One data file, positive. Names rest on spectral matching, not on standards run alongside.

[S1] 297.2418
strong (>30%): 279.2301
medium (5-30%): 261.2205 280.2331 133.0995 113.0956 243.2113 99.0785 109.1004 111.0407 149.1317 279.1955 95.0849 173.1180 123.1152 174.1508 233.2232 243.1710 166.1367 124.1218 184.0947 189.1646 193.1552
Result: Ion formula C18H33O3+; adduct and structure open. Eluted at 298 s.
Peaks: 95.0849: C7H11+; 109.1004: C8H13+; 113.0956: C7H13O+; 149.1317: C11H17+; 261.2205: C18H29O+ loss of 2 H2O; 279.2301: C18H31O2+ loss of H2O

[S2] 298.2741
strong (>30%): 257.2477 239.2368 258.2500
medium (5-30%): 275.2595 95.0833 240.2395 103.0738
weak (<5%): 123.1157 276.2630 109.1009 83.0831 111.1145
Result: Ion formula C18H36NO2+; adduct and structure open. Eluted at 463 s.
Peaks: 109.1009: C8H13+; 123.1157: C9H15+; 239.2368: C16H31O+ loss of C2H5NO; 257.2477: C16H33O2+ loss of C2H3N

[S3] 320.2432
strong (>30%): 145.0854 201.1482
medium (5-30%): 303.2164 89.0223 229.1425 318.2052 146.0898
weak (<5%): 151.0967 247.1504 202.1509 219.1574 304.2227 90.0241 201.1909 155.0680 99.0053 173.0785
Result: C16H34NO5+; most likely C16H30O5 as [M+NH4]+. No structure assigned. Eluted at 406 s.
Peaks: 89.0223: C3H5O3+; 145.0854: C7H13O3+; 151.0967: C6H15O4+; 201.1482: C11H21O3+; 219.1574: C11H23O4+; 303.2164: C16H31O5+ loss of NH3

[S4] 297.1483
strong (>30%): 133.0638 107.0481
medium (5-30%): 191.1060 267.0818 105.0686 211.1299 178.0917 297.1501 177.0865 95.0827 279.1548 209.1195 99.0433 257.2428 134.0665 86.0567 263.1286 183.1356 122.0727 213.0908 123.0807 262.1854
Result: Ion formula C19H21O3+; adduct and structure open. Eluted at 197 s.
Peaks: 99.0433: C5H7O2+; 105.0686: C8H9+; 107.0481: C7H7O+; 123.0807: C8H11O+; 133.0638: C9H9O+; 191.1060: C12H15O2+; 213.0908: C14H13O2+ loss of C5H8O; 297.1501: C19H21O3+ precursor

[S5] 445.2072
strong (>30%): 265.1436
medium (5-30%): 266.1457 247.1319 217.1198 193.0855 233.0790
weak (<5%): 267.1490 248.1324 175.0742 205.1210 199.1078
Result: Level 3: C21H32O10 | [M+H]+ | CC(C=CC1(O)C2(C)COC1(C)CC(OC1OC(CO)C(O)C(O)C1O)C2)=CC(=O)O or isomer. Eluted at 155 s.
Peaks: 193.0855: C11H13O3+; 247.1319: C15H19O3+; 265.1436: C15H21O4+

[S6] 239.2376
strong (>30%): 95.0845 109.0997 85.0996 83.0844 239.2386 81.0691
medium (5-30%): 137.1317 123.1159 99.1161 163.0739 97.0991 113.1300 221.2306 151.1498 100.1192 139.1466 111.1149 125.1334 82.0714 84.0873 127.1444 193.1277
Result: Ion formula C16H31O+; adduct and structure open. Eluted at 463 s.
Peaks: 81.0691: C6H9+; 83.0844: C6H11+; 95.0845: C7H11+; 99.1161: C7H15+; 109.0997: C8H13+; 123.1159: C9H15+; 137.1317: C10H17+; 139.1466: C10H19+; 239.2386: C16H31O+ precursor

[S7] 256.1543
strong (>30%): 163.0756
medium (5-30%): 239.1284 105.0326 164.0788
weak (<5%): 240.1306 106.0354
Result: C13H22NO4+; most likely C13H18O4 as [M+NH4]+. No structure assigned. Class: Benzene and substituted derivatives. Eluted at 245 s.
Peaks: 105.0326: C7H5O+; 163.0756: C10H11O2+ loss of C3H11NO2
Candidates for C13H18O4 [M+NH4]+, with the chance of each: 13% 1-(1-hydroxypropan-2-yloxy)propan-2-yl benzoate, CC(CO)OCC(C)OC(=O)c1ccccc1; 10% 1-(2-hydroxypropoxy)propan-2-yl benzoate, CC(O)COCC(C)OC(=O)c1ccccc1; 8% 2-(2-hydroxypropoxy)propyl benzoate, CC(O)COC(C)COC(=O)c1ccccc1; 5% 2-(1-hydroxypropan-2-yloxy)propyl benzoate, CC(CO)OC(C)COC(=O)c1ccccc1; 64% something else

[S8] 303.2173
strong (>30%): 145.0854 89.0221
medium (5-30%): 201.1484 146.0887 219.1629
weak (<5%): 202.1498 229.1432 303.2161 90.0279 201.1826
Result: C16H31O5+; most likely C16H30O5 as [M+H]+. No structure assigned. Class: Fatty Acyls. Eluted at 407 s.
Peaks: 89.0221: C3H5O3+; 145.0854: C7H13O3+; 201.1484: C11H21O3+; 229.1432: C12H21O4+ loss of C4H10O; 303.2161: C16H31O5+ precursor
Candidates for C16H30O5 [M+H]+, with the chance of each: 50% dibutyl 2-butoxybutanedioate, CCCCOC(=O)CC(OCCCC)C(=O)OCCCC; 15% bis(2-methylpropyl) 2-(2-methylpropoxy)butanedioate, CC(C)COC(=O)CC(OCC(C)C)C(=O)OCC(C)C; 35% something else

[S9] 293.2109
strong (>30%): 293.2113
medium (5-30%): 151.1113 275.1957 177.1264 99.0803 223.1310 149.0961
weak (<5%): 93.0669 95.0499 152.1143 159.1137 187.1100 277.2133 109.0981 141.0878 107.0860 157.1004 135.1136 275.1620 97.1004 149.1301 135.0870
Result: Ion formula C18H29O3+; adduct and structure open. Eluted at 342 s.
Peaks: 97.1004: C7H13+; 99.0803: C6H11O+; 107.0860: C8H11+; 149.0961: C10H13O+; 151.1113: C10H15O+; 157.1004: C12H13+; 177.1264: C12H17O+; 223.1310: C13H19O3+ loss of C5H10; 293.2113: C18H29O3+ precursor

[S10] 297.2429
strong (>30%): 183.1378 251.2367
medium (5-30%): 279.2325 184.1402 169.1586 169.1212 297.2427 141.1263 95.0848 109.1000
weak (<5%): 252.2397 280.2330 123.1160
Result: Ion formula C18H33O3+; adduct and structure open. Eluted at 388 s.
Peaks: 95.0848: C7H11+; 109.1000: C8H13+; 141.1263: C9H17O+; 169.1212: C10H17O2+; 169.1586: C11H21O+; 183.1378: C11H19O2+; 251.2367: C17H31O+ loss of CH2O2; 297.2427: C18H33O3+ precursor

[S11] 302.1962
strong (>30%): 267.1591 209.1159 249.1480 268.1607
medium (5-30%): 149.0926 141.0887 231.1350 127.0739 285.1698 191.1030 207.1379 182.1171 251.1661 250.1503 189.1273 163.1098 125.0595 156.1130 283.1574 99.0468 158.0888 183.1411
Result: Ion formula C15H28NO5+; adduct and structure open. Eluted at 193 s.
Peaks: 125.0595: C7H9O2+; 127.0739: C7H11O2+; 182.1171: C10H16NO2+; 189.1273: C13H17O+; 207.1379: C13H19O2+ loss of C2H9NO3; 209.1159: C12H17O3+ loss of C3H11NO2; 249.1480: C15H21O3+ loss of 2 H2O + NH3; 267.1591: C15H23O4+ loss of H2O + NH3; 285.1698: C15H25O5+ loss of NH3

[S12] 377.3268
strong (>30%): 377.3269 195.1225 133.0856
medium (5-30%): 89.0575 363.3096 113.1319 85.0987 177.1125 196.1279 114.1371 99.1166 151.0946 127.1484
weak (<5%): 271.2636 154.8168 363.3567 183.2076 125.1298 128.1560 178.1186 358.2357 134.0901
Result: C21H45O5+; most likely C21H44O5 as [M+H]+. No structure assigned. Eluted at 406 s.
Peaks: 99.1166: C7H15+; 113.1319: C8H17+; 127.1484: C9H19+; 195.1225: C8H19O5+; 271.2636: C17H35O2+; 363.3096: C20H43O5+ loss of CH2; 377.3269: C21H45O5+ precursor
Candidates for C21H44O5 [M+H]+, with the chance of each: 43% 2-[2-[2-(2-tridecoxyethoxy)ethoxy]ethoxy]ethanol, CCCCCCCCCCCCCOCCOCCOCCOCCO; 5% 2-[2-[2-[2-(11-methyldodecoxy)ethoxy]ethoxy]ethoxy]ethanol, CC(C)CCCCCCCCCCOCCOCCOCCOCCO; 52% something else

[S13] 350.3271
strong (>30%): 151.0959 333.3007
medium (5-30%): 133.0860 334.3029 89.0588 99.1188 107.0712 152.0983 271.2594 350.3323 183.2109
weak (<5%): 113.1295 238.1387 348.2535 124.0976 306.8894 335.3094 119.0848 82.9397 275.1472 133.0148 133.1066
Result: C19H44NO4+; most likely C19H40O4 as [M+NH4]+. No structure assigned. Eluted at 413 s.
Peaks: 151.0959: C6H15O4+; 183.2109: C13H27+; 333.3007: C19H41O4+ loss of NH3
Candidates for C19H40O4 [M+NH4]+, with the chance of each: 50% 2-[2-(2-tridecoxyethoxy)ethoxy]ethanol, CCCCCCCCCCCCCOCCOCCOCCO; 50% something else

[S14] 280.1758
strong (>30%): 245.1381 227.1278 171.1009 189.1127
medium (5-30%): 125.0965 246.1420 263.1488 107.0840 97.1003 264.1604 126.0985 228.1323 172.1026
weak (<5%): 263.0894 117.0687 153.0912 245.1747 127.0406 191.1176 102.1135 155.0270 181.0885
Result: C12H26NO6+; most likely C12H22O6 as [M+NH4]+. No structure assigned. Eluted at 182 s.
Peaks: 97.1003: C7H13+; 117.0687: C9H9+; 125.0965: C8H13O+; 153.0912: C9H13O2+; 171.1009: C9H15O3+; 227.1278: C12H19O4+ loss of 2 H2O + NH3; 245.1381: C12H21O5+ loss of H2O + NH3; 263.1488: C12H23O6+ loss of NH3

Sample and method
Species: Homo sapiens
Instrument: maXis
Preparation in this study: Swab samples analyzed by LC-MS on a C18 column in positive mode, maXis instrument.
Sample: method: C18 column, positive mode, maXis; material: skin swab, chest
Project: Surferbiome London
Accession: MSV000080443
